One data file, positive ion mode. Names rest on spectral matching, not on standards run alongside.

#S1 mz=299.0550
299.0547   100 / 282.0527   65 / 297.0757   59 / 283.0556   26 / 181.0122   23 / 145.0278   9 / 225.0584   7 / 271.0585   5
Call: Likely formula C16H10O6 ([M+H]+, ion C16H11O6+). (p = 0.99). Retention time: 531 s.
Candidates for C16H10O6 [M+H]+, with the chance of each: Irisone B, O=c1c(-c2ccccc2O)coc2cc3c(c(O)c12)OCO3 (0.27); Irilone, O=c1c(-c2ccc(O)cc2)coc2cc3c(c(O)c12)OCO3 (0.10); O=c1cc(-c2ccccc2O)oc2cc3c(c(O)c12)OCO3 (in silico) (0.06); none of these (0.57)
Assigned peaks: 145.0278 C9H5O2+; 181.0122 C8H5O5+; 271.0585 C15H11O5+; 282.0527 C16H10O5+•; 299.0547 precursor

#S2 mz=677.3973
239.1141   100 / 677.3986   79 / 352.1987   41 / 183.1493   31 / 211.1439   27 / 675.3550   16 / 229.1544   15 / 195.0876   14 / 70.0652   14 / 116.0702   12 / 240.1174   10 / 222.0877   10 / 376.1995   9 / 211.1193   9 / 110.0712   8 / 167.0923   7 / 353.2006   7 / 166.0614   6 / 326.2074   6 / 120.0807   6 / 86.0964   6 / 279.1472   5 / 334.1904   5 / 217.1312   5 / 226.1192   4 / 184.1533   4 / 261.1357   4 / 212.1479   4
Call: Likely formula C32H52N8O8 ([M+H]+, ion C32H53N8O8+). Class: Polypeptides. (p = 0.98). Retention time: 279 s.
Assigned peaks: 70.0652 C4H8N+; 86.0964 C5H12N+; 110.0712 C5H8N3+; 116.0702 C5H10NO2+; 166.0614 C7H8N3O2+; 167.0923 C7H11N4O+; 195.0876 C8H11N4O2+; 211.1193 C9H15N4O2+; 239.1141 C10H15N4O3+; 334.1904 C21H24N3O+; 677.3986 precursor

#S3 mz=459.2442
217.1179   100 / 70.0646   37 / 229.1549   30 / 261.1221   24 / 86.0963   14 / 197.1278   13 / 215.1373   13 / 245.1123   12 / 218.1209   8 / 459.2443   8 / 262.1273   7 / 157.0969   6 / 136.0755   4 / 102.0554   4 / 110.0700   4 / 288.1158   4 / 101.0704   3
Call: Likely formula C20H34N4O8 ([M+H]+, ion C20H35N4O8+). Class: Polypeptides. (p = 0.94). Retention time: 82 s.
Candidates for C20H34N4O8 [M+H]+, with the chance of each: CCC(C)C(NC(=O)C(N)CCC(=O)O)C(=O)N1CCCC1C(=O)NC(C(=O)O)C(C)O (in silico) (0.09); CC(C)CC(NC(=O)C(N)CCC(=O)O)C(=O)N1CCCC1C(=O)NC(C(=O)O)C(C)O (in silico) (0.06); none of these (0.85)
Assigned peaks: 70.0646 C4H8N+; 86.0963 C5H12N+; 102.0554 C4H8NO2+; 136.0755 C8H10NO+; 157.0969 C7H13N2O2+; 197.1278 C10H17N2O2+; 245.1123 C10H17N2O5+; 459.2443 precursor

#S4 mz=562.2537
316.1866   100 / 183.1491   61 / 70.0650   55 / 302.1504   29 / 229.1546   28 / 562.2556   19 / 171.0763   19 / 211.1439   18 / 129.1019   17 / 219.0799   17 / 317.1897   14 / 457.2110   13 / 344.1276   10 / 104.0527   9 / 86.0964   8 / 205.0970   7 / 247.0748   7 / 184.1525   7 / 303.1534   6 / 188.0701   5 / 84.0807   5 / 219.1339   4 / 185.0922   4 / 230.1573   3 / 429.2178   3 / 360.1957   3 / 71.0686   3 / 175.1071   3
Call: Likely formula C23H39N5O9S ([M+H]+, ion C23H40N5O9S+). Class: Polypeptides. (p = 0.91). Retention time: 213 s.
Assigned peaks: 70.0650 C4H8N+; 84.0807 C5H10N+; 86.0964 C5H12N+; 104.0527 C4H10NS+; 129.1019 C6H13N2O+; 171.0763 C7H11N2O3+; 188.0701 C11H10NO2+; 205.0970 C11H13N2O2+; 219.1339 C9H19N2O4+; 316.1866 C14H26N3O5+; 344.1276 C14H22N3O5S+; 457.2110 C20H33N4O6S+; 562.2556 precursor

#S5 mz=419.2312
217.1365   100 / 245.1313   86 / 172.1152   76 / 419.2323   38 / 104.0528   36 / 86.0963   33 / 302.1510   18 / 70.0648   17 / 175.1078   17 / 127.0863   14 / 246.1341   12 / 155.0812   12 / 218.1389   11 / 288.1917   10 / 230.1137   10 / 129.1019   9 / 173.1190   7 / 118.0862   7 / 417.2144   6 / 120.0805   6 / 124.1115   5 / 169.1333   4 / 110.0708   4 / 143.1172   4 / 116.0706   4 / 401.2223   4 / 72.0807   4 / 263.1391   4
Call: Likely formula C18H34N4O5S ([M+H]+, ion C18H35N4O5S+). Class: Polypeptides. (p = 0.97). Retention time: 247 s.
Candidates for C18H34N4O5S [M+H]+, with the chance of each: CSCCC(N)C(=O)NC(CC(C)C)C(=O)NCC(=O)NC(C(=O)O)C(C)C (in silico) (0.07); CCC(C)C(NC(=O)C(N)CCSC)C(=O)NCC(=O)NC(C(=O)O)C(C)C (in silico) (0.05); none of these (0.88)
Assigned peaks: 70.0648 C4H8N+; 86.0963 C5H12N+; 104.0528 C4H10NS+; 110.0708 C5H8N3+; 118.0862 C5H12NO2+; 124.1115 C8H14N+; 127.0863 C6H11N2O+; 129.1019 C6H13N2O+; 155.0812 C7H11N2O2+; 169.1333 C9H17N2O+; 172.1152 C9H18NS+; 175.1078 C7H15N2O3+; 230.1137 C9H16N3O4+; 245.1313 C11H21N2O2S+; 288.1917 C13H26N3O4+; 419.2323 precursor

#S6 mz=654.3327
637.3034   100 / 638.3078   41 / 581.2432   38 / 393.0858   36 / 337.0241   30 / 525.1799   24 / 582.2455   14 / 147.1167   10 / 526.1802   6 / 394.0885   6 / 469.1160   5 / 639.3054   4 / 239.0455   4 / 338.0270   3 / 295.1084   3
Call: Best formula C30H54N3O7PS as [M+Na]+; not identified further. Retention time: 949 s.
Assigned peaks: 147.1167 C11H15+; 469.1160 C18H27N2NaO7PS+; 525.1799 C22H35N2NaO7PS+; 581.2432 C26H43N2NaO7PS+; 637.3034 C30H51N2NaO7PS+

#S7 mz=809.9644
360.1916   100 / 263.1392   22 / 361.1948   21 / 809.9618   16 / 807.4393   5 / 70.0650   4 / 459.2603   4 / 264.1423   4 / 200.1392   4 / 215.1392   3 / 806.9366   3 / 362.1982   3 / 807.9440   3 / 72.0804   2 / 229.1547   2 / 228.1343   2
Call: No confident match or formula. Retention time: 440 s.

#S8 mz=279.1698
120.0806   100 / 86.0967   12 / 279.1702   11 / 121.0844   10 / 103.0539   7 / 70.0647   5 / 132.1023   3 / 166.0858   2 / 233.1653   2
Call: Neutral formula C15H22N2O3 ([M+H]+); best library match H-Phe-Leu-OH, SMILES c1ccccc1CC(N)C(=O)NC(CC(C)C)C(=O)O. The isomer Phenylalanylisoleucine (CCC(C)C(NC(=O)C(N)Cc1ccccc1)C(=O)O) fits about as well. Class: Organic acids and derivatives / Carboxylic acids and derivatives. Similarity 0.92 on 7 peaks. Retention time: 228 s.
Assigned peaks: 70.0647 C4H8N+; 86.0967 C5H12N+; 103.0539 C8H7+; 132.1023 C6H14NO2+; 233.1653 C14H21N2O+; 279.1702 precursor

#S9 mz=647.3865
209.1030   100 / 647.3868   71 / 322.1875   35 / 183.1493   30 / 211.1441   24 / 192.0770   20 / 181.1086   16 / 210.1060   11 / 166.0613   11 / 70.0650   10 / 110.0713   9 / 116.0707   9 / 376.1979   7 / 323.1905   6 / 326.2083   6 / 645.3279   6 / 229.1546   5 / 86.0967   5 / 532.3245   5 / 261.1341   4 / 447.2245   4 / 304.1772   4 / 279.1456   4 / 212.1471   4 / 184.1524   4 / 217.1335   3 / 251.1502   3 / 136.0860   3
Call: Likely formula C31H50N8O7 ([M+H]+, ion C31H51N8O7+). Class: Polypeptides. (p = 0.95). Retention time: 278 s.
Assigned peaks: 70.0650 C4H8N+; 86.0967 C5H12N+; 110.0713 C5H8N3+; 116.0707 C5H10NO2+; 166.0613 C7H8N3O2+; 181.1086 C8H13N4O+; 192.0770 C9H10N3O2+; 209.1030 C9H13N4O2+; 261.1341 C13H17N4O2+; 322.1875 C15H24N5O3+; 326.2083 C17H24N7+; 376.1979 C18H26N5O4+; 647.3868 precursor

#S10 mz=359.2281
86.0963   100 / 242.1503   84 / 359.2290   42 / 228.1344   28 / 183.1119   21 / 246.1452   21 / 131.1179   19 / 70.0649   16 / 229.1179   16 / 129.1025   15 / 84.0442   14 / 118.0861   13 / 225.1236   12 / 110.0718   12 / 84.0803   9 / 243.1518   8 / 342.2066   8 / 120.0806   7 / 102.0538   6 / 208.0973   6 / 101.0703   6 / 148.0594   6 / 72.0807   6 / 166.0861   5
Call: Likely formula C16H30N4O5 ([M+H]+, ion C16H31N4O5+). Class: Carboxylic acids and derivatives. (p = 0.97). Retention time: 124 s.
Candidates for C16H30N4O5 [M+H]+, with the chance of each: Ile-Gln-Val, CCC(C)C(N)C(=O)NC(CCC(N)=O)C(=O)NC(C(=O)O)C(C)C (0.19); Leu-Gln-Val, CC(C)CC(N)C(=O)NC(CCC(N)=O)C(=O)NC(C(=O)O)C(C)C (0.11); none of these (0.70)
Assigned peaks: 70.0649 C4H8N+; 72.0807 C4H10N+; 84.0442 C4H6NO+; 84.0803 C5H10N+; 86.0963 C5H12N+; 101.0703 C4H9N2O+; 102.0538 C4H8NO2+; 110.0718 C5H8N3+; 118.0861 C5H12NO2+; 129.1025 C6H13N2O+; 131.1179 C6H15N2O+; 148.0594 C5H10NO4+; 166.0861 C9H12NO2+; 183.1119 C9H15N2O2+; 225.1236 C11H17N2O3+; 228.1344 C10H18N3O3+; 229.1179 C10H17N2O4+; 359.2290 precursor

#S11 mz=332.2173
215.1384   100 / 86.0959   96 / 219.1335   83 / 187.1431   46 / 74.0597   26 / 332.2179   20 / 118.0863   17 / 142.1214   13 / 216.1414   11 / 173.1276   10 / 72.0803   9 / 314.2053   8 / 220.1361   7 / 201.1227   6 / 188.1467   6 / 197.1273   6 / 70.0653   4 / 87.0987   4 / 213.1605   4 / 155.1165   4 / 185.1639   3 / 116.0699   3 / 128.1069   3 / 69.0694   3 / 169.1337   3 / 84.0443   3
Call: Likely formula C15H29N3O5 ([M+H]+, ion C15H30N3O5+). Class: Polypeptides. (p = 0.97). Retention time: 136 s.
Candidates for C15H29N3O5 [M+H]+, with the chance of each: Ile-Thr-Val, CCC(C)C(N)C(=O)NC(C(=O)NC(C(=O)O)C(C)C)C(C)O (0.28); Leu-Thr-Val, CC(C)CC(N)C(=O)NC(C(=O)NC(C(=O)O)C(C)C)C(C)O (0.18); none of these (0.54)
Assigned peaks: 70.0653 C4H8N+; 72.0803 C4H10N+; 74.0597 C3H8NO+; 86.0959 C5H12N+; 118.0863 C5H12NO2+; 142.1214 C8H16NO+; 173.1276 C8H17N2O2+; 187.1431 C9H19N2O2+; 197.1273 C10H17N2O2+; 201.1227 C9H17N2O3+; 215.1384 C10H19N2O3+; 219.1335 C9H19N2O4+; 314.2053 C15H28N3O4+; 332.2179 precursor

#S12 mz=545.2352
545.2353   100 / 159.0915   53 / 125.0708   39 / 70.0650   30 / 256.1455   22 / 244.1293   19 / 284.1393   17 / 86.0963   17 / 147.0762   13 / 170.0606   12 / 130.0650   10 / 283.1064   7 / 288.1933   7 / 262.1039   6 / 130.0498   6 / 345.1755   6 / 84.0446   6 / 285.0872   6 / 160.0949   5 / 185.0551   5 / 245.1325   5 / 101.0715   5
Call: Likely formula C25H32N6O8 ([M+H]+, ion C25H33N6O8+). Class: Polypeptides. (p = 0.96). Retention time: 88 s.
Candidates for C25H32N6O8 [M+H]+, with the chance of each: NC(=O)CCC(NC(=O)C(CC(=O)O)NC(=O)C(Cc1c[nH]c2ccccc12)NC(=O)C1CCCN1)C(=O)O (in silico) (0.22); none of these (0.78)
Assigned peaks: 70.0650 C4H8N+; 84.0446 C4H6NO+; 86.0963 C5H12N+; 101.0715 C4H9N2O+; 125.0708 C6H9N2O+; 130.0498 C5H8NO3+; 130.0650 C9H8N+; 147.0762 C5H11N2O3+; 159.0915 C10H11N2+; 170.0606 C11H8NO+; 185.0551 C7H9N2O4+; 244.1293 C10H18N3O4+; 256.1455 C17H20O2+•; 283.1064 C16H15N2O3+; 284.1393 C16H18N3O2+; 345.1755 C14H25N4O6+; 545.2353 precursor

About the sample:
MS platform: impact
Medium: LB
Run type: medium control
Time: 24 h
Extract: solid-phase extraction
Data set: Burkholderia trimethoprim LB
Repository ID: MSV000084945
